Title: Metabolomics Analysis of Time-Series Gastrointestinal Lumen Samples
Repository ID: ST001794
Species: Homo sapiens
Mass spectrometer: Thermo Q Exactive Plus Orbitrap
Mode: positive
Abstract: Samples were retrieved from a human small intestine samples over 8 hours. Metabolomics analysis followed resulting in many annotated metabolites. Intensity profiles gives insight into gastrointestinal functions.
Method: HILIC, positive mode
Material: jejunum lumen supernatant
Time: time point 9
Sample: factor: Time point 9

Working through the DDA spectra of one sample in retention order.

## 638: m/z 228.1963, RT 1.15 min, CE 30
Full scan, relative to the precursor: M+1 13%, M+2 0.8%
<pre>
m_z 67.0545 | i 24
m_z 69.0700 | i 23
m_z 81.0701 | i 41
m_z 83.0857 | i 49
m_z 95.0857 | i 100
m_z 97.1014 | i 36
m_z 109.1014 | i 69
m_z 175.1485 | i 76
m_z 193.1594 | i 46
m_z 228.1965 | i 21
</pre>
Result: Composition C13H26NO2+; not identified further. Estimated probability 1.00.
Fragment ions: 228.1965 C13H26NO2+ (precursor) | 193.1594 C13H21O+ loss of H2O + NH3 | 175.1485 C13H19+ loss of 2 H2O + NH3 | 109.1014 C8H13+ | 97.1014 C7H13+ | 95.0857 C7H11+ | 83.0857 C6H11+ | 81.0701 C6H9+ | 69.0700 C5H9+ | 67.0545 C5H7+

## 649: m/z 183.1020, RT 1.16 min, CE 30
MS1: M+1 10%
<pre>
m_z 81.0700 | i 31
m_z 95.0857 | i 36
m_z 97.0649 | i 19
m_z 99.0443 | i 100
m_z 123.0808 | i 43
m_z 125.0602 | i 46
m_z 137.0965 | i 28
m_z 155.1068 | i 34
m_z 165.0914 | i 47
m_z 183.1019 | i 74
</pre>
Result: Composition C10H15O3+; not identified further. Estimated probability 1.00.
Fragment ions: 183.1019 C10H15O3+ (precursor) | 165.0914 C10H13O2+ loss of H2O | 155.1068 C9H15O2+ loss of CO | 137.0965 C9H13O+ loss of CH2O2 | 125.0602 C7H9O2+ loss of C3H6O | 123.0808 C8H11O+ loss of C2H4O2 | 99.0443 C5H7O2+ loss of C5H8O | 97.0649 C6H9O+ loss of C4H6O2 | 95.0857 C7H11+ loss of C3H4O3 | 81.0700 C6H9+

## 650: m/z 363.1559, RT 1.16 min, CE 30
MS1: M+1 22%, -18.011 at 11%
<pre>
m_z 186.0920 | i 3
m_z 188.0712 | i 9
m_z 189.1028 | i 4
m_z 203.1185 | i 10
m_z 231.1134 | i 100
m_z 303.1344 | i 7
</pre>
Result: C18H23N2O6+; most likely C18H22N2O6 as [M+H]+. No structure assigned. Estimated probability 0.84.
Fragment ions: 303.1344 C16H19N2O4+ loss of C2H4O2 | 231.1134 C13H15N2O2+ | 203.1185 C12H15N2O+ | 188.0712 C11H10NO2+

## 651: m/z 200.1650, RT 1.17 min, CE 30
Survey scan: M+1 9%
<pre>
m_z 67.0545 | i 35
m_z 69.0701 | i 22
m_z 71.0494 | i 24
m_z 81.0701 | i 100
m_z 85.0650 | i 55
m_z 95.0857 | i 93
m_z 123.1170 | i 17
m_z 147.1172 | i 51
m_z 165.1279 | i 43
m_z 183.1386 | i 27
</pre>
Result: Composition C11H22NO2+; not identified further. Estimated probability 0.96.
Fragment ions: 183.1386 C11H19O2+ loss of NH3 | 165.1279 C11H17O+ loss of H2O + NH3 | 147.1172 C11H15+ loss of 2 H2O + NH3 | 123.1170 C9H15+ loss of C2H7NO2 | 95.0857 C7H11+ | 85.0650 C5H9O+ | 81.0701 C6H9+ | 71.0494 C4H7O+ | 69.0701 C5H9+ | 67.0545 C5H7+

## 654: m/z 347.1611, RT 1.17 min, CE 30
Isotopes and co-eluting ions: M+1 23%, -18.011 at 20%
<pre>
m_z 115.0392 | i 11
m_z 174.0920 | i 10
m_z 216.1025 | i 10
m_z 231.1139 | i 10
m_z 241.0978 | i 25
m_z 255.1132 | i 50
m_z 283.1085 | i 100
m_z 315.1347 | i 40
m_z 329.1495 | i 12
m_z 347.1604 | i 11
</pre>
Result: C18H23N2O5+; most likely C18H22N2O5 as [M+H]+. No structure assigned. Estimated probability 0.89.
Fragment ions: 347.1604 C18H23N2O5+ (precursor) | 329.1495 C18H21N2O4+ loss of H2O | 315.1347 C17H19N2O4+ loss of CH4O | 283.1085 C16H15N2O3+ loss of C2H8O2 | 255.1132 C15H15N2O2+ loss of C3H8O3 | 241.0978 C14H13N2O2+ | 231.1139 C13H15N2O2+ | 216.1025 C13H14NO2+ | 174.0920 C11H12NO+ | 115.0392 C5H7O3+

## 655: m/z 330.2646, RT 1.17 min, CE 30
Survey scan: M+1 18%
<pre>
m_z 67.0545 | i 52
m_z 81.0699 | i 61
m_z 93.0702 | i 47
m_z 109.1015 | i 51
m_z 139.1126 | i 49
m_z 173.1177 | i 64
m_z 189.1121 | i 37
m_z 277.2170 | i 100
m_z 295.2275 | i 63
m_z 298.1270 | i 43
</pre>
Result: C18H36NO4+; most likely C18H32O4 as [M+NH4]+. No structure assigned. Estimated probability 0.93.
Fragment ions: 295.2275 C18H31O3+ loss of H2O + NH3 | 277.2170 C18H29O2+ loss of 2 H2O + NH3 | 189.1121 C9H17O4+ | 173.1177 C9H17O3+ | 139.1126 C9H15O+ | 109.1015 C8H13+ | 93.0702 C7H9+ | 81.0699 C6H9+ | 67.0545 C5H7+

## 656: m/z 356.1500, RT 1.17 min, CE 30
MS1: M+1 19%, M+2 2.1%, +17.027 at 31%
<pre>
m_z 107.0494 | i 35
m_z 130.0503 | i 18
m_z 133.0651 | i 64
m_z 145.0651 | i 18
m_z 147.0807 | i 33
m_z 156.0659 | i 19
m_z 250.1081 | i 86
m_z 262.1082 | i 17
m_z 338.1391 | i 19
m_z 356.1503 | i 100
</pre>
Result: Composition C20H22NO5+; not identified further. Estimated probability 0.94.
Fragment ions: 356.1503 C20H22NO5+ (precursor) | 338.1391 C20H20NO4+ loss of H2O | 262.1082 C14H16NO4+ loss of C6H6O | 250.1081 C13H16NO4+ | 156.0659 C7H10NO3+ | 147.0807 C10H11O+ | 145.0651 C10H9O+ | 133.0651 C9H9O+ | 130.0503 C5H8NO3+ | 107.0494 C7H7O+

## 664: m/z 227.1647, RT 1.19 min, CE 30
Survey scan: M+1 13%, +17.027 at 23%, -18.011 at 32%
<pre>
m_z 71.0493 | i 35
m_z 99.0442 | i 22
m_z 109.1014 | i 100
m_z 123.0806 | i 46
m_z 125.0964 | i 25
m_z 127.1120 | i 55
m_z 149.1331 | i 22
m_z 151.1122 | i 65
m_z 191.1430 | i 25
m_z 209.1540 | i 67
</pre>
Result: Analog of 7-methylidene-10-oxo-4-propan-2-ylundec-5-enoic acid (C=C(C=CC(CCC(=O)O)C(C)C)CCC(C)=O); mass difference -26.0157, -C2H2. 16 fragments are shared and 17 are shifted. Likely C13H22O3, observed as [M+H]+. Treat the relationship as a lead only.
Fragment ions: 209.1540 C13H21O2+ loss of H2O | 191.1430 C13H19O+ loss of 2 H2O | 151.1122 C10H15O+ loss of C3H8O2 | 149.1331 C11H17+ loss of C2H6O3 | 127.1120 C8H15O+ | 123.0806 C8H11O+ | 109.1014 C8H13+ | 99.0442 C5H7O2+ | 71.0493 C4H7O+

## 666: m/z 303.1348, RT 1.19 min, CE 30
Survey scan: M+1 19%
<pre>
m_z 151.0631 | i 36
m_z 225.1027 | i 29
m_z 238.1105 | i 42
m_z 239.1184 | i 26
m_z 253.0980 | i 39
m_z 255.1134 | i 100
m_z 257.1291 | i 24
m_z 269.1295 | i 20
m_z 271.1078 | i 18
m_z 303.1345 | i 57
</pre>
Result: Composition C16H19N2O4+; not identified further. Estimated probability 0.97.
Fragment ions: 303.1345 C16H19N2O4+ (precursor) | 271.1078 C15H15N2O3+ loss of CH4O | 257.1291 C15H17N2O2+ loss of CH2O2 | 255.1134 C15H15N2O2+ loss of CH4O2 | 253.0980 C15H13N2O2+ loss of CH6O2 | 239.1184 C15H15N2O+ loss of CH2O2 + H2O | 238.1105 C15H14N2O+• | 225.1027 C14H13N2O+ loss of C2H6O3 | 151.0631 C8H9NO2+•

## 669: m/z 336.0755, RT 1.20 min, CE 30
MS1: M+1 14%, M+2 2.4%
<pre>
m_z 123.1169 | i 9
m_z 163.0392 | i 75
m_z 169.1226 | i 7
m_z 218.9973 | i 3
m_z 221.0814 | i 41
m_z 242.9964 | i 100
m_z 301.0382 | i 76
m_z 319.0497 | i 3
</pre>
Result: C12H18NO8S+; most likely C12H14O8S as [M+NH4]+. No structure assigned. Estimated probability 0.97.
Fragment ions: 301.0382 C12H13O7S+ loss of H2O + NH3 | 242.9964 C9H7O6S+ loss of C3H11NO2 | 169.1226 C10H17O2+ | 163.0392 C9H7O3+ | 123.1169 C9H15+

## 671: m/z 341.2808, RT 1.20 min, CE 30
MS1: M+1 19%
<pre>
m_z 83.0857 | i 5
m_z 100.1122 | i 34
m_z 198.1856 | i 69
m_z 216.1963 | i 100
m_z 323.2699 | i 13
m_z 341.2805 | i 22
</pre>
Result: [M+H]+ of CUDA (internal standard) (C19H36N2O3); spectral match. O=C(O)CCCCCCCCCCCN=C(O)NC1CCCCC1 Chain isomers are possible.
Fragment ions: 341.2805 C19H37N2O3+ (precursor) | 323.2699 C19H35N2O2+ loss of H2O | 216.1963 C12H26NO2+ | 198.1856 C12H24NO+ | 100.1122 C6H14N+ | 83.0857 C6H11+

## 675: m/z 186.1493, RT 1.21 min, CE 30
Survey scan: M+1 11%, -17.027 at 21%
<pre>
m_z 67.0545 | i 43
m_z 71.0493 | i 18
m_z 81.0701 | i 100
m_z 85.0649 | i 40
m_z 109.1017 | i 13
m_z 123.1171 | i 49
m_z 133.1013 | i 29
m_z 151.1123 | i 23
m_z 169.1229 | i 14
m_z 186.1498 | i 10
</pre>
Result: Composition C10H20NO2+; not identified further. Estimated probability 1.00.
Fragment ions: 186.1498 C10H20NO2+ (precursor) | 169.1229 C10H17O2+ loss of NH3 | 151.1123 C10H15O+ loss of H2O + NH3 | 133.1013 C10H13+ loss of 2 H2O + NH3 | 123.1171 C9H15+ loss of CH5NO2 | 109.1017 C8H13+ loss of C2H7NO2 | 85.0649 C5H9O+ | 81.0701 C6H9+ | 71.0493 C4H7O+ | 67.0545 C5H7+

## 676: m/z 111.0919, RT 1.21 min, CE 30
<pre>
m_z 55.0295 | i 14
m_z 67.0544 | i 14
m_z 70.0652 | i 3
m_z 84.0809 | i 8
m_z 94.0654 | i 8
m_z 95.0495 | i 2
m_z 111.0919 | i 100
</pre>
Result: Composition C6H11N2+; not identified further. Estimated probability 1.00.
Fragment ions: 111.0919 C6H11N2+ (precursor) | 94.0654 C6H8N+ loss of NH3 | 84.0809 C5H10N+ loss of HCN | 70.0652 C4H8N+ loss of C2H3N | 67.0544 C5H7+ loss of CH4N2 | 55.0295 C2H3N2+ loss of C4H8

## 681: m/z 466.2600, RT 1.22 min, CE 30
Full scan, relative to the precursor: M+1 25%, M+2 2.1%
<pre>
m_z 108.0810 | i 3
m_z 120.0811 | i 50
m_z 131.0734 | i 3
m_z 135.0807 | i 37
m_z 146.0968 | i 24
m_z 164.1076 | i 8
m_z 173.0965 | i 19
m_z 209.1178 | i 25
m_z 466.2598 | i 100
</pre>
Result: Tentative composition C28H36NO5+. Estimated probability 0.51.
Fragment ions: 466.2598 C28H36NO5+ (precursor) | 209.1178 C12H17O3+ | 173.0965 C12H13O+ | 164.1076 C10H14NO+ | 146.0968 C10H12N+ | 135.0807 C9H11O+ | 120.0811 C8H10N+ | 108.0810 C7H10N+

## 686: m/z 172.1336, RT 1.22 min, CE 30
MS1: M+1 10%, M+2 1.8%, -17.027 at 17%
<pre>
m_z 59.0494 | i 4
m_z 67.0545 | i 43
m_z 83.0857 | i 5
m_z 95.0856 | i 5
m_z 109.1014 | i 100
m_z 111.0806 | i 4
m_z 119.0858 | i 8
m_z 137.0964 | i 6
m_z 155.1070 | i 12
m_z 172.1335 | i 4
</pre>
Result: Composition C9H18NO2+; not identified further. Estimated probability 1.00.
Fragment ions: 172.1335 C9H18NO2+ (precursor) | 155.1070 C9H15O2+ loss of NH3 | 137.0964 C9H13O+ loss of H2O + NH3 | 119.0858 C9H11+ loss of 2 H2O + NH3 | 111.0806 C7H11O+ loss of C2H7NO | 109.1014 C8H13+ loss of CH5NO2 | 95.0856 C7H11+ loss of C2H7NO2 | 83.0857 C6H11+ loss of C3H7NO2 | 67.0545 C5H7+

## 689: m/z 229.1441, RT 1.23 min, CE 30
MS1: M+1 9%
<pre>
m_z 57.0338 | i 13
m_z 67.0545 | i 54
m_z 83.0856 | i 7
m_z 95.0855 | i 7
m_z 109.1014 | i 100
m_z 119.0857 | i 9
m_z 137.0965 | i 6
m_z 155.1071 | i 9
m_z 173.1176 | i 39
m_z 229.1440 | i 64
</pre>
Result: Composition C12H21O4+; not identified further. Estimated probability 1.00.
Fragment ions: 229.1440 C12H21O4+ (precursor) | 173.1176 C9H17O3+ loss of C3H4O | 155.1071 C9H15O2+ loss of C3H6O2 | 137.0965 C9H13O+ loss of C3H8O3 | 119.0857 C9H11+ | 109.1014 C8H13+ | 95.0855 C7H11+ | 83.0856 C6H11+ | 67.0545 C5H7+ | 57.0338 C3H5O+

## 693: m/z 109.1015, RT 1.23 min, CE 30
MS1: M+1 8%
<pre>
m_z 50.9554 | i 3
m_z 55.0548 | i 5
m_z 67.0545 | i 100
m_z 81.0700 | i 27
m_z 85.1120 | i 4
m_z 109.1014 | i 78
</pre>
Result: Composition C8H13+; not identified further. Estimated probability 1.00.
Fragment ions: 109.1014 C8H13+ (precursor) | 81.0700 C6H9+ loss of C2H4 | 67.0545 C5H7+ loss of C3H6 | 55.0548 C4H7+ loss of C4H6

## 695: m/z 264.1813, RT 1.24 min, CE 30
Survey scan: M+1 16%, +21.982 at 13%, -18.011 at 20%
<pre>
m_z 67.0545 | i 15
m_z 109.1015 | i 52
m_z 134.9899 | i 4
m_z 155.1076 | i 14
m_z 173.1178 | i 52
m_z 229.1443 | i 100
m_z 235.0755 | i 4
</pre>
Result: Composition C12H26NO5+; not identified further. Estimated probability 1.00.
Fragment ions: 229.1443 C12H21O4+ loss of H2O + NH3 | 173.1178 C9H17O3+ loss of C3H9NO2 | 155.1076 C9H15O2+ | 109.1015 C8H13+ | 67.0545 C5H7+

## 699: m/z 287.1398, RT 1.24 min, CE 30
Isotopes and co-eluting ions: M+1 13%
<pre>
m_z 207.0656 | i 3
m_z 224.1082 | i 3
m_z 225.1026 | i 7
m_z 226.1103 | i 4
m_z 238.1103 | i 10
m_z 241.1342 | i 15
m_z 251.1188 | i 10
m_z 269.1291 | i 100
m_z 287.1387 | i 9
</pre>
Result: C16H19N2O3+; most likely C16H18N2O3 as [M+H]+. No structure assigned. Estimated probability 0.88.
Fragment ions: 287.1387 C16H19N2O3+ (precursor) | 269.1291 C16H17N2O2+ loss of H2O | 251.1188 C16H15N2O+ loss of 2 H2O | 241.1342 C15H17N2O+ loss of CH2O2 | 238.1103 C15H14N2O+• | 225.1026 C14H13N2O+ loss of C2H6O2

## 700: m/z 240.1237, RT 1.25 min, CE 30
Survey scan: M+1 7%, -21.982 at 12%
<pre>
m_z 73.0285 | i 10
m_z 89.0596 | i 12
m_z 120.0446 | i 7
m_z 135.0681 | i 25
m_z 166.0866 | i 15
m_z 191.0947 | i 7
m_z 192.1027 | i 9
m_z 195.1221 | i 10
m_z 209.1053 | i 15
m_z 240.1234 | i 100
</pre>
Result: Tentative composition C12H18NO4+. Estimated probability 0.73.
Fragment ions: 240.1234 C12H18NO4+ (precursor) | 209.1053 C11H15NO3+• | 192.1027 C11H14NO2+ loss of CH4O2 | 191.0947 C11H13NO2+• | 166.0866 C9H12NO2+ loss of C3H6O2 | 135.0681 C8H9NO+• | 120.0446 C7H6NO+ | 89.0596 C4H9O2+ | 73.0285 C3H5O2+
